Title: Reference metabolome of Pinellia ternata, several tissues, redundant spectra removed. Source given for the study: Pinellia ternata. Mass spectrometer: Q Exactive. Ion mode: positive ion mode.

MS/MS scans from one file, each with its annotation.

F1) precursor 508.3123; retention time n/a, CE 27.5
above 40% of base peak	275.2007 [C18H27O2+],81.0706 [C6H9+],195.1378 [C12H19O2+],67.0551 [C5H7+],213.1484 [C12H21O3+]
10-40%	93.0705 [C7H9+],293.2114,79.0550 [C6H7+],91.0548 [C7H7+],95.0861 [C7H11+],107.0859 [C8H11+],133.1012 [C10H13+],149.1326 [C11H17+],119.0858 [C9H11+],69.0706 [C5H9+],159.1171 [C12H15+],121.1015 [C9H13+],105.0703 [C8H9+],131.0856 [C10H11+],85.0291 [C4H5O2+],83.0860 [C6H11+],109.1017 [C8H13+],147.1169 [C11H15+],55.0551 [C4H7+],235.1700 [C15H23O2+],117.0702 [C9H9+],145.1013 [C11H13+]
below 10%	135.1173 [C10H15+]
Call: Ion C24H46NO10+, likely [M+NH4]+ of C24H42O10; structure open.

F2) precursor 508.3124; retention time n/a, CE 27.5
above 40% of base peak	275.2007 [C18H27O2+],81.0706 [C6H9+],213.1487 [C12H21O3+]
10-40%	195.1382 [C12H19O2+],93.0705 [C7H9+],67.0551 [C5H7+],107.0859 [C8H11+],79.0550 [C6H7+],293.2114,105.0704 [C8H9+],91.0548 [C7H7+],95.0861 [C7H11+],133.1014 [C10H13+],55.0551 [C4H7+],69.0707 [C5H9+],179.0858 [C14H11+],149.1324 [C11H17+],83.0863 [C6H11+],119.0860 [C9H11+],121.1013 [C9H13+],159.1170 [C12H15+],85.0292 [C4H5O2+],131.0861 [C10H11+],125.0963 [C8H13O+],109.1014 [C8H13+],97.1017 [C7H13+],147.1173 [C11H15+]
below 10%	117.0702 [C9H9+]
Call: Ion C24H46NO10+, likely [M+NH4]+ of C24H42O10; structure open.

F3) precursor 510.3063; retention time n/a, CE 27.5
above 40% of base peak	510.3062 [precursor],348.2532 [C21H34NO3+ (loss of C6H10O5)]
10-40%	330.2426 [C21H32NO2+ (loss of C6H12O6)]
below 10%	127.0993,140.1069 [C8H14NO+],123.0443 [C7H7O2+],224.2009 [C14H26NO+],85.0290 [C4H5O2+],206.1906 [C14H24N+],328.2270 [C21H30NO2+ (loss of C6H14O6)],96.0813 [C6H10N+],69.0343 [C4H5O+],122.0966 [C8H12N+],112.0760 [C6H10NO+],110.0967 [C7H12N+],82.0656,94.0657,83.0737,70.0660
Call: Ion C27H44NO8+, likely [M+H]+ of C27H43NO8; structure open.

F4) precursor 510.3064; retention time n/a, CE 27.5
above 40% of base peak	510.3063 [precursor],348.2532 [C21H34NO3+ (loss of C6H10O5)]
10-40%	330.2427 [C21H32NO2+ (loss of C6H12O6)],127.0993
below 10%	140.1070 [C8H14NO+],224.2009 [C14H26NO+],123.0443 [C7H7O2+],85.0291 [C4H5O2+],69.0343 [C4H5O+],328.2266 [C21H30NO2+ (loss of C6H14O6)],96.0812 [C6H10N+],206.1903 [C14H24N+],122.0968 [C8H12N+],110.0968 [C7H12N+],97.0290 [C5H5O2+],112.0762,127.0392,149.0600,94.0657,82.0657
Call: Ion C27H44NO8+, likely [M+H]+ of C27H43NO8; structure open.

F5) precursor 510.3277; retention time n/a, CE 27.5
above 40% of base peak	213.1485 [C12H21O3+],195.1379 [C12H19O2+],81.0706 [C6H9+],67.0550 [C5H7+]
10-40%	93.0705 [C7H9+],137.0598 [C8H9O2+],149.1325 [C11H17+],79.0549 [C6H7+],85.0290 [C4H5O2+],277.2161 [C18H29O2+],107.0860 [C8H11+],95.0860 [C7H11+],348.2529 [C21H34NO3+ (loss of C3H14O7)],159.1171 [C12H15+],83.0861 [C6H11+],133.1014 [C10H13+],69.0708 [C5H9+],181.1011 [C14H13+],55.0551 [C4H7+],91.0548 [C7H7+],277.1799 [C17H25O3+],351.2174,295.2271,97.1016 [C7H13+],431.1822,135.1171 [C10H15+],99.0810 [C6H11O+],71.0864 [C5H11+]
Call: Ion C24H48NO10+, likely [M+NH4]+ of C24H44O10; structure open. Class: Fatty Acyls.

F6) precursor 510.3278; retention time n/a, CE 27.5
above 40% of base peak	348.2744 [C18H38NO5+ (loss of C6H10O5)],510.3282 [precursor]
10-40%	266.2480 [C17H32NO+],330.2639 [C18H36NO4+ (loss of C6H12O6)],312.2531 [C18H34NO3+ (loss of C6H14O7)],81.0697 [C6H9+],95.0860 [C7H11+],250.2529 [C17H32N+],67.0543 [C5H7+],85.0291 [C4H5O2+],109.1015 [C8H13+],70.0651 [C4H8N+]
below 10%	93.0704 [C7H9+],123.1170 [C9H15+],97.0289 [C5H5O2+],69.0699 [C5H9+],69.0335 [C4H5O+],127.0392 [C6H7O3+],79.0541 [C6H7+],492.3170 [C24H46NO9+ (loss of H2O)],55.0544 [C4H7+],83.0862 [C6H11+],135.1168 [C10H15+],107.0858 [C8H11+],294.2439,121.1012,151.1118
Call: Ion C24H48NO10+, likely [M+H]+ of C24H47NO10; structure open.

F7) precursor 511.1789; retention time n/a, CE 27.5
above 40% of base peak	511.1785 [precursor]
below 10%	347.0943 [C12H20NaO10+ (loss of C10H12O2)],245.0628 [C8H14NaO7+],203.0525 [C6H12NaO6+],349.1245,185.0420 [C6H10NaO5+],259.0811 [C11H15O7+],348.2536,287.0743 [C10H16NaO8+],331.1001 [C12H20NaO9+ (loss of C10H12O3)],113.0212 [C3H6NaO3+],186.0654 [C10H11NaO2+•],259.0571 [C12H12NaO5+],291.0844 [C13H16NaO6+],330.2426,201.0372 [C6H10NaO6+],349.2587
Call: Ion C22H32NaO12+, likely [M+Na]+ of C22H32O12; structure open.
Structure candidates for C22H32O12 [M+Na]+, most likely first: 23% Eugenol gentiobioside, C=CCc1ccc(OC2OC(COC3OC(CO)C(O)C(O)C3O)C(O)C(O)C2O)c(OC)c1 | 77% not listed

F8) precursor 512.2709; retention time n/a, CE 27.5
above 40% of base peak	171.1379 [C10H19O2+],127.0392 [C6H7O3+],103.0393 [C4H7O3+],85.0291 [C4H5O2+],163.0603 [C6H11O5+],109.1015 [C8H13+],145.0496 [C6H9O4+],127.1120 [C8H15O+],153.1276 [C10H17O+]
10-40%	70.0659,99.0446 [C5H7O2+],97.0287 [C5H5O2+],57.0343 [C3H5O+],69.0707 [C5H9+],86.0971,307.1013,81.0705 [C6H9+],135.1170 [C10H15+],81.0342 [C5H5O+],67.0550 [C5H7+],109.0286 [C6H5O2+],107.0859 [C8H11+],93.0704 [C7H9+],72.0816,69.0342 [C4H5O+],97.0653 [C6H9O+]
below 10%	95.0861 [C7H11+],71.0499 [C4H7O+]
Call: Composition C22H42NO12+; not identified further.

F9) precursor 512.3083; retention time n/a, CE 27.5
above 40% of base peak	70.0659 [C4H8N+],86.0970 [C5H12N+],298.1760 [C14H24N3O4+],397.2446 [C19H33N4O5+ (loss of C5H9NO2)],157.0972 [C7H13N2O2+]
10-40%	185.0921 [C8H13N2O3+],369.2497 [C18H33N4O4+ (loss of C6H9NO3)],116.0708 [C5H10NO2+],183.1494 [C10H19N2O+]
below 10%	60.0452 [C2H6NO+],72.0815 [C4H10N+],280.1653 [C14H22N3O3+],211.1438 [C11H19N2O2+],379.2338 [C19H31N4O4+ (loss of C5H11NO3)],215.1393 [C10H19N2O3+],512.3135 [precursor]
Call: Ion C24H42N5O7+, likely [M+H]+ of C24H41N5O7; structure open. Class: Polypeptides.

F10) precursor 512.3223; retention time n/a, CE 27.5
above 40% of base peak	512.3215 [precursor]
10-40%	332.2581 [C21H34NO2+ (loss of C6H12O6)],350.2685 [C21H36NO3+ (loss of C6H10O5)],123.0443 [C7H7O2+],85.0290 [C4H5O2+]
below 10%	494.3128 [C27H44NO7+ (loss of H2O)],69.0344 [C4H5O+],70.0659 [C4H8N+],81.0706 [C6H9+],97.0289 [C5H5O2+],114.0919 [C6H12NO+],67.0549 [C5H7+],96.0812 [C6H10N+],81.0341 [C5H5O+],73.0291 [C3H5O2+],208.2059 [C14H26N+],127.0393 [C6H7O3+],201.1493 [C11H21O3+],98.0971 [C6H12N+],57.0344 [C3H5O+],95.0861 [C7H11+],163.0762 [C10H11O2+],87.0445 [C4H7O2+],61.0292 [C2H5O2+],109.0289 [C6H5O2+],149.0597 [C9H9O2+],71.0499 [C4H7O+],99.0447 [C5H7O2+]
Call: Ion C27H46NO8+, likely [M+H]+ of C27H45NO8; structure open.

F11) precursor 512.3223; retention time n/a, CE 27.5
above 40% of base peak	512.3220 [precursor],332.2583 [C21H34NO2+ (loss of C6H12O6)]
10-40%	350.2689 [C21H36NO3+ (loss of C6H10O5)],123.0443 [C7H7O2+]
below 10%	70.0660 [C4H8N+],208.2062 [C14H26N+],85.0291 [C4H5O2+],110.0969 [C7H12N+],69.0342 [C4H5O+],96.0814 [C6H10N+],97.0891,494.3132 [C27H44NO7+ (loss of H2O)],97.0290 [C5H5O2+],67.0550 [C5H7+],95.0861 [C7H11+],114.0918 [C6H12NO+],127.0391,81.0705,82.0656,61.0289
Call: Composition C27H46NO8+; not identified further.

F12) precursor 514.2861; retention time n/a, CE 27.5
above 40% of base peak	99.0809 [C6H11O+],173.1537 [C10H21O2+],85.0290 [C4H5O2+],71.0863 [C5H11+]
10-40%	128.1071,145.0495 [C6H9O4+],97.0289 [C5H5O2+],127.0391 [C6H7O3+],129.1276 [C8H17O+],69.0342 [C4H5O+],163.0601 [C6H11O5+]
below 10%	69.0707 [C5H9+],61.0293 [C2H5O2+],155.0855 [C12H11+],81.0342 [C5H5O+],109.0288 [C6H5O2+],110.0968,57.0344 [C3H5O+],155.1431
Call: Composition C22H44NO12+; not identified further. Class: Fatty Acyls.

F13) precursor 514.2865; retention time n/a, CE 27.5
above 40% of base peak	99.0809 [C6H11O+],173.1538 [C10H21O2+],71.0863 [C5H11+]
10-40%	85.0291 [C4H5O2+],128.1072,145.0495 [C6H9O4+],129.1276 [C8H17O+]
below 10%	163.0601 [C6H11O5+],127.0390 [C6H7O3+],97.0289 [C5H5O2+],69.0705 [C5H9+],69.0342 [C4H5O+],72.0817,334.2737 [C21H36NO2+ (loss of CH8O10)],84.0814,110.0968
Call: Composition C22H44NO12+; not identified further. Class: Fatty Acyls.

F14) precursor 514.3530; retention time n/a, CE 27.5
above 40% of base peak	496.3419 [C31H46NO4+ (loss of H2O)],222.1488 [C13H20NO2+],122.0602 [C7H8NO+]
10-40%	204.1382 [C13H18NO+],176.1433 [C12H18N+],55.0187 [C3H3O+],136.0756 [C8H10NO+],124.0758 [C7H10NO+],68.0503 [C4H6N+],140.0704 [C7H10NO2+],71.0499 [C4H7O+]
below 10%	67.0550 [C5H7+],81.0705 [C6H9+],106.0655 [C7H8N+],97.0652 [C6H9O+],70.0659 [C4H8N+],79.0549 [C6H7+],108.0815 [C7H10N+],98.0968 [C6H12N+],94.0656 [C6H8N+],120.0811 [C8H10N+],80.0502,109.1016,152.0708,497.3462,69.0706,311.2574,96.0812
Call: Composition C31H48NO5+; not identified further.

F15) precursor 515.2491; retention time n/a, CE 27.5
above 40% of base peak	133.1013 [C10H13+],191.1430 [C13H19O+],137.0961 [C9H13O+]
10-40%	107.0860 [C8H11+],127.0391,103.0395,209.1536 [C13H21O2+],85.0291,145.0494,121.1014 [C9H13+],69.0342 [C4H5O+]
below 10%	81.0706 [C6H9+],163.0602,149.1326 [C11H17+],135.0804 [C9H11O+],105.0702 [C8H9+],173.1327 [C13H17+],128.1071,99.0445,107.0494 [C7H7O+],79.0549 [C6H7+],91.0547 [C7H7+],97.0290,109.0652 [C7H9O+],109.1016 [C8H13+],165.1275 [C11H17O+],93.0703 [C7H9+],122.0726
Call: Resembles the [M+H]+ spectrum of Salvionoside B (CC1=CC(=O)CC(C)(C)C1C=CC(C)OC1OC(CO)C(O)C(O)C1OC1OCC(O)(CO)C1O, m/z 503.2487); the precursor differs by +C. So [M+H]+ of C25H38O11. Treat the relationship as a lead only.

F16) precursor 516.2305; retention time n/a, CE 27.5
above 40% of base peak	70.0659 [C4H8N+],112.0761 [C6H10NO+],140.0707 [C7H10NO2+]
10-40%	268.1292 [C12H18N3O4+],498.2193 [C21H32N5O9+ (loss of H2O)],157.0973 [C7H13N2O2+]
below 10%	369.1765,240.1340 [C11H18N3O3+],481.1934 [C21H29N4O9+ (loss of H2O + NH3)],72.0816 [C4H10N+],86.0971,249.1087,84.0452
Call: Ion C21H34N5O10+, likely [M+H]+ of C21H33N5O10; structure open. Class: Polypeptides.
Structure candidates for C21H33N5O10 [M+H]+, most likely first: 19% CC(=O)N1CCCC1C(=O)NC(CCC(N)=O)C(=O)NC(C(=O)NC(CCC(=O)O)C(=O)O)C(C)O (in silico) | 81% not listed

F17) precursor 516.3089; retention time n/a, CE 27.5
above 40% of base peak	184.0735 [C5H15NO4P+]
10-40%	86.0971 [C5H12N+],125.0001 [C2H6O4P+]
below 10%	60.0816 [C3H10N+],71.0738,98.9847
Call: Lipid: LPC 18:4 (C26H46NO7P, [M+H]+). Double-bond position and branching are not determined.

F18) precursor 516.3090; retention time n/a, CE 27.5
above 40% of base peak	104.1074 [C5H14NO+],184.0734 [C5H15NO4P+],86.0970 [C5H12N+]
10-40%	516.3086 [precursor],124.9999 [C2H6O4P+],60.0816 [C3H10N+]
below 10%	498.2968,71.0738,98.9847 [H4O4P+]
Call: lysophosphatidylcholine; LPC 18:4; C26H46NO7P; [M+H]+.

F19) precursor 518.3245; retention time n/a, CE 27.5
above 40% of base peak	104.1075 [C5H14NO+],184.0734 [C5H15NO4P+],86.0971 [C5H12N+]
10-40%	125.0001 [C2H6O4P+],518.3245 [precursor],60.0816 [C3H10N+]
below 10%	500.3132 [C26H47NO6P+ (loss of H2O)],71.0737,98.9846 [H4O4P+]
Call: Level 3: LPC 18:3 | C26H48NO7P | [M+H]+.

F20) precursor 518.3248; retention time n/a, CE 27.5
above 40% of base peak	184.0734 [C5H15NO4P+]
10-40%	86.0971 [C5H12N+],125.0000 [C2H6O4P+]
below 10%	60.0816 [C3H10N+],71.0737
Call: lysophosphatidylcholine; LPC 18:3; C26H48NO7P; [M+H]+. Double-bond position and branching are not determined.
